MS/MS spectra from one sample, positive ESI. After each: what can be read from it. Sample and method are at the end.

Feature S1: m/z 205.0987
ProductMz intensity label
188.0717 999 C11H10NO2+
146.0609 405 C9H8NO+
205.0985 257 C11H13N2O2+ precursor
189.0757 134
118.0656 115 C8H8N+
144.0811 85 C10H10N+
159.0923 80 C10H11N2+
143.0738 64
132.0826 52 C9H10N+
170.0613 49 C11H8NO+
147.0650 30
142.0673 28 C10H8N+
130.0664 23 C9H8N+
117.0595 17
119.0689 14
115.0548 13 C9H7+
Annotation: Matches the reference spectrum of Tryptophan. Formula C11H12N2O2, ion [M+H]+, structure NC(Cc1c[nH]c2ccccc12)C(=O)O. Could also be O=C(O)CNCc1c[nH]c2ccccc12. Eluted at 96 s.

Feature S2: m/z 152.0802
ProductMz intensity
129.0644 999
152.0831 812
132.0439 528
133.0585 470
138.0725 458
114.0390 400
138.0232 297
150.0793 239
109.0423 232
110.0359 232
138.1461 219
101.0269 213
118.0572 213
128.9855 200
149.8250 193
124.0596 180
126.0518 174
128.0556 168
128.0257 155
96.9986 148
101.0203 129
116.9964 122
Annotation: No confident match or formula. Eluted at 184 s.

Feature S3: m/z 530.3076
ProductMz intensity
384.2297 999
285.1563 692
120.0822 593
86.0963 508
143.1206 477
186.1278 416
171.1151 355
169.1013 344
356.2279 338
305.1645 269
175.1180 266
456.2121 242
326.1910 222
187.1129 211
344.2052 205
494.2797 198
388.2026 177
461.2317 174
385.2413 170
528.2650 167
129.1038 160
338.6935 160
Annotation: No confident match or formula. Eluted at 124 s.

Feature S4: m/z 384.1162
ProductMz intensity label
252.0743 999 C9H10N5O4+
384.1169 520 C14H18N5O8+ precursor
192.0531 136
162.0794 122 C7H8N5+
253.0785 104
188.0582 84
136.0628 67
234.0645 62
129.1033 45
206.0658 40
254.0783 31
337.2059 28
377.7183 22
148.0600 19
163.0875 18
229.1329 17
193.0546 16
304.1778 16
97.0280 16
84.0394 15
169.1047 14
110.0515 14
Annotation: S-N6-succinyladenosine, C14H17N5O8, [M+H]+, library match (level 2). SMILES O=C(O)CC(Nc1ncnc2c1ncn2C1OC(CO)C(O)C1O)C(=O)O. Eluted at 94 s.

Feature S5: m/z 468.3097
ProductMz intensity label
468.3096 999 C22H47NO7P+ precursor
184.0746 412
104.1077 123 C5H14NO+
124.9996 38 C2H6O4P+
450.3024 31 C22H45NO6P+
86.0971 24 C5H12N+
185.0768 18
285.2437 17 C17H33O3+
451.3048 11
105.1110 9
258.1098 6
Annotation: Lipid: LPC 14:0 (C22H46NO7P, [M+H]+). Eluted at 206 s.

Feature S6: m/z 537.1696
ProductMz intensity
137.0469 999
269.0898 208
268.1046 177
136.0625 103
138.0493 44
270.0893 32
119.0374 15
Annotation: Ion formula C20H25N8O10+; adduct and structure open. Estimated probability 0.91. Eluted at 33 s.
Candidates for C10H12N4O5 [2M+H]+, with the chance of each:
  Inosine, O=c1nc[nH]c2c1ncn2C1OC(CO)C(O)C1O: 0.30
  something else: 0.70

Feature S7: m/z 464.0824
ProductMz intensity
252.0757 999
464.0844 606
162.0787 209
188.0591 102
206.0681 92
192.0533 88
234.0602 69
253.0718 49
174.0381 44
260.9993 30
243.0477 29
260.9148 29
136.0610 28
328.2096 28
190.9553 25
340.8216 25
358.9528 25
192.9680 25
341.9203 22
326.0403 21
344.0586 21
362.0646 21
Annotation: Tentative: 2-[[9-[(2S,3S,4R,5R)-3,4-dihydroxy-5-(phosphonooxymethyl)oxolan-2-yl]purin-6-yl]amino]butanedioic acid (C14H18N5O11P, [M+H]+), O=C(O)CC(Nc1ncnc2c1ncn2C1OC(COP(=O)(O)O)C(O)C1O)C(=O)O, or a close isomer. Eluted at 41 s.

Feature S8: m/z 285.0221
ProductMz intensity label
156.0127 999 C6H6NO2S+
285.0228 756 C10H10ClN4O2S+ precursor
108.0453 202 C6H6NO+
92.0507 139 C6H6N+
157.0201 61
132.0149 36
130.0181 33 C4H5ClN3+
245.0556 25
97.0365 16
141.0762 14
256.9016 13
110.0615 13 C6H8NO+
236.0569 13
134.0825 12
120.0519 12
239.1411 12
240.1138 12
80.0499 12
101.9703 12
93.0462 11
219.0515 11
139.0963 11
Annotation: Sulfachloropyridazine, C10H9ClN4O2S, [M+H]+, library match (level 2). SMILES Nc1ccc(S(=O)(=O)Nc2ccc(Cl)nn2)cc1 Could also be Sulfaclozine (Nc1ccc(S(=O)(=O)Nc2cncc(Cl)n2)cc1). Eluted at 126 s.

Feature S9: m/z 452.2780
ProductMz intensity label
311.2594 999 C19H35O3+
452.2789 861 C21H43NO7P+ precursor
312.2664 346
434.2668 145 C21H41NO6P+
391.2240 110 C19H36O6P+
280.2667 105 C18H34NO+
155.0163 66
216.0717 65
135.0831 50
379.7017 42
184.0779 39
135.1163 36
153.1225 35
303.0843 34
320.2274 34
119.0857 31
243.0792 31
301.0101 30
435.2701 30
109.1006 30
163.1332 30
313.2749 30
Annotation: Fragments are those of a lysophosphatidylethanolamine. Mass fits LPE 16:1, C21H42NO7P, as [M+H]+. Eluted at 213 s.

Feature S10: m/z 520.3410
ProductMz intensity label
520.3417 999 C26H51NO7P+ precursor
184.0750 581
104.1079 200 C5H14NO+
124.9999 89 C2H6O4P+
258.1119 36
502.3281 29 C26H49NO6P+
185.0772 27
337.2770 22
86.0965 17
481.2356 13
186.0791 9
105.1102 9
104.0703 8
443.2549 7
166.0617 6
503.3338 6
107.9937 6
479.1818 6
480.5636 6
Annotation: Lipid: LPC 18:2 (C26H50NO7P, [M+H]+). Eluted at 230 s.

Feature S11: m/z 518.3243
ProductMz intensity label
518.3245 999 C26H49NO7P+ precursor
184.0743 639 C5H15NO4P+
516.3107 325
104.1091 213 C5H14NO+
125.0017 88 C2H6O4P+
119.0818 86
311.2548 78
201.1669 68 C15H21+
500.2828 68
473.7460 67
392.1736 64
428.0375 54
146.9886 53
258.1125 53
312.2474 53
500.3236 51
169.0866 50 C9H13O3+
189.1654 50 C14H21+
245.0507 50
101.0736 49
120.0892 47
457.2308 47
Annotation: [M+H]+ of LPC 18:3, C26H48NO7P (rule-based lipid annotation). Eluted at 212 s.

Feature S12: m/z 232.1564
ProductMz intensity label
232.1562 999 C11H22NO4+ precursor
85.0291 337 C4H5O2+
173.0803 141 C8H13O4+
162.9727 73
129.1030 44
158.9579 43
186.0935 36
113.9660 34
157.9906 31
207.9699 31
82.0746 28
116.9682 28
146.9752 28
164.9772 27
171.0172 27
124.9906 26
86.0317 25
144.1046 25
226.9045 25
132.0793 24
136.9533 24
85.0501 23
Annotation: Ion formula C11H22NO4+; adduct and structure open. Estimated probability 0.91. Eluted at 36 s.

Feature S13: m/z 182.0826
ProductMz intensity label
182.0824 999 C9H12NO3+ precursor
136.0765 716 C8H10NO+
165.0559 624 C9H9O3+
123.0458 173 C7H7O2+
119.0504 133 C8H7O+
147.0468 88
166.0580 68
159.9704 67
137.0793 37
124.0508 26
141.9595 19
91.0527 15
113.9648 13
148.0461 13
118.0646 9
120.0542 9
164.8604 9
97.9718 8
124.9977 8
Annotation: C9H11NO3, seen as [M+H]+. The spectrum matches Tyrosine, NC(Cc1ccc(O)cc1)C(=O)O (MSI level 2). Eluted at 28 s.

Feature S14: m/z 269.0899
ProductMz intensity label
137.0466 999 C5H5N4O+
136.0628 658 C4H10NO4+
138.0496 66
119.0349 26
133.0501 13
Annotation: C10H12N4O5, seen as [M+H]+; assigned to Inosine, O=c1nc[nH]c2c1ncn2C1OC(CO)C(O)C1O. Class: Purine nucleosides. Estimated probability 0.91. Eluted at 31 s.
Candidates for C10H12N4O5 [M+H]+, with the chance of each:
  Inosine, O=c1nc[nH]c2c1ncn2C1OC(CO)C(O)C1O: 0.91
  something else: 0.09

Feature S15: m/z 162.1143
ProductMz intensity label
162.1138 999 C7H16NO3+ precursor
116.0709 110 C5H10NO2+
130.0518 63
84.0450 50 C4H6NO+
103.0398 30 C4H7O3+
130.0851 14
120.9667 12
145.0504 11
160.1322 10
85.0266 10
144.0636 8
Annotation: Ion formula C7H16NO3+; adduct and structure open. Estimated probability 0.99. Eluted at 19 s.

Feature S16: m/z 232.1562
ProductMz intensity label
232.1573 999 C11H22NO4+ precursor
85.0284 421 C4H5O2+
208.9767 263
173.0798 145 C8H13O4+
162.9705 130
190.9672 128
131.9731 89
180.9770 87
134.9747 68
136.9590 63
207.9616 50
116.9594 46
168.9455 44
117.9443 41
140.0198 41
144.1009 41 C7H14NO2+
153.0515 41
168.0594 41
129.0382 39
200.9486 36
97.0332 32
158.9988 32
Annotation: [M+H]+ of CAR 4:0, C11H21NO4 (rule-based lipid annotation). Eluted at 70 s.

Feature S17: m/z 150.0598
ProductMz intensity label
150.0602 999 C5H12NO2S+ precursor
133.0334 494 C5H9O2S+
104.0534 457 C4H10NS+
102.0551 81 C4H8NO2+
134.0340 24
128.0195 19
106.0502 16
103.0594 15
87.0285 13
131.0502 11
86.0491 10
84.0412 9
105.0573 9
88.9165 8
110.0370 7
135.0271 7
132.0526 7
115.0181 6
85.0523 6
90.0543 6
104.0076 6
132.9742 5
Annotation: C5H11NO2S, seen as [M+H]+; assigned to Methionine, CSCCC(N)C(=O)O. Estimated probability 0.91. Eluted at 20 s.
Candidates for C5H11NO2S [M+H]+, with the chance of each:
  Methionine, CSCCC(N)C(=O)O: 0.91
  something else: 0.09

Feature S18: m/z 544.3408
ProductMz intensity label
544.3413 999 C28H51NO7P+ precursor
184.0749 448
104.1072 180 C5H14NO+
125.0006 49 C2H6O4P+
526.3316 45 C28H49NO6P+
185.0773 25
542.3228 18
86.0972 17
258.1161 12
105.1123 10
527.3301 10
296.2407 8
361.2753 7
399.2697 6
166.0648 6
483.2525 5
Annotation: Level 3: LPC 20:4 | C28H50NO7P | [M+H]+. Eluted at 232 s.

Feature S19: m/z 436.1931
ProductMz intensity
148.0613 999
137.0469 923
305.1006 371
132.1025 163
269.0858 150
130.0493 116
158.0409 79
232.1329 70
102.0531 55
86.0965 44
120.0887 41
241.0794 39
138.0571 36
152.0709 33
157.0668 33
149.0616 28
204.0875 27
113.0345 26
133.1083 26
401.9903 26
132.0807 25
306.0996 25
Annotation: Unassigned. Eluted at 30 s.

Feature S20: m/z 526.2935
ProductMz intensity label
385.2767 999 C25H37O3+
526.2928 223 C27H45NO7P+ precursor
386.2776 109
354.2815 82
524.2816 67
129.0729 53
338.2791 43
131.0861 42 C10H11+
355.2845 39
91.0544 34
95.0855 34
133.1018 30
116.0638 30
145.1071 27
366.1321 24
159.1199 24
181.1088 24
184.0860 23
264.2321 23
185.1380 22
216.0805 22
93.0690 21
Annotation: Fragments are those of a lysophosphatidylethanolamine. Mass fits LPE 22:6, C27H44NO7P, as [M+H]+. Eluted at 224 s.

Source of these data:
Acquired on: maXis
Run type: pooled QC
Title: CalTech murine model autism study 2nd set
